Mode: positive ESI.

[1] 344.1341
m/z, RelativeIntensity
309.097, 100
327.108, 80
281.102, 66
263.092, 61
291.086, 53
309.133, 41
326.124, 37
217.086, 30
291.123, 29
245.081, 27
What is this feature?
Composition C15H22NO8+; not identified further. Confidence 1.00. Retention 2.8 min.
Assigned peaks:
- 327.108 C15H19O8+ (loss of NH3)
- 326.124 C15H20NO7+ (loss of H2O)
- 309.097 C15H17O7+ (loss of H2O + NH3)
- 291.086 C15H15O6+ (loss of 2 H2O + NH3)
- 281.102 C14H17O6+ (loss of CH5NO2)
- 263.092 C14H15O5+ (loss of CH7NO3)
- 245.081 C14H13O4+ (loss of CH9NO4)
- 217.086 C13H13O3+ (loss of C2H9NO5)

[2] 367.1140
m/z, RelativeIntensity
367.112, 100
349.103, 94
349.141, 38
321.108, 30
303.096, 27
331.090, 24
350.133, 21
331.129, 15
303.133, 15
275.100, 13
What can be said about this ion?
Composition C16H19N2O8+; not identified further. Confidence 0.94. Retention 1.3 min.
Assigned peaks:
- 367.112 precursor
- 349.103 C16H17N2O7+ (loss of H2O)
- 321.108 C15H17N2O6+ (loss of CH2O2)
- 303.096 C12H17NO8+•

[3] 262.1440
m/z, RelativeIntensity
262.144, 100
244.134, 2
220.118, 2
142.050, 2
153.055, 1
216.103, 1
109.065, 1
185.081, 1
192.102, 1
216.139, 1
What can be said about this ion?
Composition C15H20NO3+; not identified further. Confidence 1.00. Retention 2.0 min.
Assigned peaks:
- 262.144 precursor
- 244.134 C15H18NO2+ (loss of H2O)
- 216.139 C14H18NO+ (loss of CH2O2)
- 216.103 C13H14NO2+ (loss of C2H6O)
- 192.102 C11H14NO2+ (loss of C4H6O)
- 153.055 C8H9O3+ (loss of C7H11N)
- 142.050 C6H8NO3+ (loss of C9H12)
- 109.065 C7H9O+ (loss of C8H11NO2)

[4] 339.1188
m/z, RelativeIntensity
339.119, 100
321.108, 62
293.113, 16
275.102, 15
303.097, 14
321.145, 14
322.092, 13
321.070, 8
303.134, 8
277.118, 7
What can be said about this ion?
Likely formula C15H18N2O7 ([M+H]+, ion C15H19N2O7+). Confidence 0.87. Retention 1.2 min.
Assigned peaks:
- 339.119 precursor
- 322.092 C15H16NO7+ (loss of NH3)
- 321.108 C15H17N2O6+ (loss of H2O)
- 303.097 C15H15N2O5+ (loss of 2 H2O)
- 293.113 C14H17N2O5+ (loss of CH2O2)
- 277.118 C14H17N2O4+ (loss of CH2O3)
- 275.102 C14H15N2O4+ (loss of CH2O2 + H2O)

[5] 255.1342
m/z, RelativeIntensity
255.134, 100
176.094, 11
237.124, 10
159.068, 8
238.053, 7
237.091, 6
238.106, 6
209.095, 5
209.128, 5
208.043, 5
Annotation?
Composition C12H19N2O4+; not identified further. Confidence 0.94. Retention 1.9 min.
Assigned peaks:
- 255.134 precursor
- 237.124 C12H17N2O3+ (loss of H2O)
- 209.128 C11H17N2O2+ (loss of CH2O2)
- 176.094 C10H12N2O+•
- 159.068 C10H9NO+•

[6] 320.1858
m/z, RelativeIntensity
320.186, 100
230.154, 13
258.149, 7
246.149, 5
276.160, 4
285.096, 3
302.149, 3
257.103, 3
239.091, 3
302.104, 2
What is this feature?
Composition C18H26NO4+; not identified further. Confidence 0.99. Retention 2.8 min.
Assigned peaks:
- 320.186 precursor
- 276.160 C16H22NO3+ (loss of C2H4O)
- 258.149 C16H20NO2+ (loss of C2H6O2)
- 246.149 C15H20NO2+ (loss of C3H6O2)
- 230.154 C15H20NO+ (loss of C3H6O3)

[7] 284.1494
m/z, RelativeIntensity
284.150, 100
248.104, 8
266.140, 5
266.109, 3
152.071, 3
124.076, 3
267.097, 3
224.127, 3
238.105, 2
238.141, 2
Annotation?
Composition C14H22NO5+; not identified further. This ion alone may not settle the call. Confidence 0.97. Retention 1.1 min.
Assigned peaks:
- 284.150 precursor
- 248.104 C14H16O4+•
- 152.071 C8H10NO2+ (loss of C6H12O3)
- 124.076 C7H10NO+ (loss of C7H12O4)

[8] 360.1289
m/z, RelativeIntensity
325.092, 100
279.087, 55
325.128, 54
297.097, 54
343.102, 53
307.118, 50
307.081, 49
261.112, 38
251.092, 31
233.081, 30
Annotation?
Likely formula C15H18O9 ([M+NH4]+, ion C15H22NO9+). Confidence 0.98. Retention 2.8 min.
Assigned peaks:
- 343.102 C15H19O9+ (loss of NH3)
- 325.092 C15H17O8+ (loss of H2O + NH3)
- 307.081 C15H15O7+ (loss of 2 H2O + NH3)
- 297.097 C14H17O7+ (loss of CH5NO2)
- 279.087 C14H15O6+ (loss of CH7NO3)
- 251.092 C13H15O5+ (loss of C2H7NO4)
- 233.081 C13H13O4+ (loss of C2H9NO5)

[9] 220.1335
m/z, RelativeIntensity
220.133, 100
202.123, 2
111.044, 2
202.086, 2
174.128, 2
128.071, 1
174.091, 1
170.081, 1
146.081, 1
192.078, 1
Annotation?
Composition C13H18NO2+; not identified further. Confidence 0.99. Retention 2.1 min.
Assigned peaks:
- 220.133 precursor
- 202.123 C13H16NO+ (loss of H2O)
- 174.128 C12H16N+ (loss of CH2O2)
- 174.091 C11H12NO+ (loss of C2H6O)
- 128.071 C6H10NO2+ (loss of C7H8)
- 111.044 C6H7O2+ (loss of C7H11N)

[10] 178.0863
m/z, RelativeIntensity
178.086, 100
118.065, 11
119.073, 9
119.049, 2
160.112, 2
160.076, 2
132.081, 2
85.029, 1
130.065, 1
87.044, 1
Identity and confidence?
Composition C10H12NO2+; not identified further. Confidence 1.00. Retention 1.6 min.
Assigned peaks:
- 178.086 precursor
- 160.076 C10H10NO+ (loss of H2O)
- 132.081 C9H10N+ (loss of CH2O2)
- 130.065 C9H8N+ (loss of CH4O2)
- 119.073 C8H9N+•
- 119.049 C8H7O+ (loss of C2H5NO)
- 118.065 C8H8N+ (loss of C2H4O2)
- 87.044 C4H7O2+ (loss of C6H5N)
- 85.029 C4H5O2+ (loss of C6H7N)

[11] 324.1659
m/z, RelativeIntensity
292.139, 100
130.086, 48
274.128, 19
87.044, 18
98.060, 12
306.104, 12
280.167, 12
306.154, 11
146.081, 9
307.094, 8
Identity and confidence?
Likely formula C13H25NO8 ([M+H]+, ion C13H26NO8+). Class: Organooxygen compounds. Confidence 0.94. Retention 0.9 min.
Assigned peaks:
- 306.154 C13H24NO7+ (loss of H2O)
- 292.139 C12H22NO7+ (loss of CH4O)
- 274.128 C12H20NO6+ (loss of CH6O2)
- 146.081 C6H12NO3+ (loss of C7H14O5)
- 130.086 C6H12NO2+ (loss of C7H14O6)
- 98.060 C5H8NO+
- 87.044 C4H7O2+

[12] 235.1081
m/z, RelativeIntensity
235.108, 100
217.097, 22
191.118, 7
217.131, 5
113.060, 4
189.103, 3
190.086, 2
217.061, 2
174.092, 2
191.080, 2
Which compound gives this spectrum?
Composition C12H15N2O3+; not identified further. Confidence 1.00. Retention 2.1 min.
Assigned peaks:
- 235.108 precursor
- 217.097 C12H13N2O2+ (loss of H2O)
- 191.118 C11H15N2O+ (loss of CO2)
- 190.086 C11H12NO2+ (loss of CH3NO)
- 189.103 C11H13N2O+ (loss of CH2O2)
- 174.092 C11H12NO+ (loss of CH3NO2)
- 113.060 C6H9O2+ (loss of C6H6N2O)

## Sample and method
Source given for the study: environmental samples
Instrument: Q Exactive
Extract: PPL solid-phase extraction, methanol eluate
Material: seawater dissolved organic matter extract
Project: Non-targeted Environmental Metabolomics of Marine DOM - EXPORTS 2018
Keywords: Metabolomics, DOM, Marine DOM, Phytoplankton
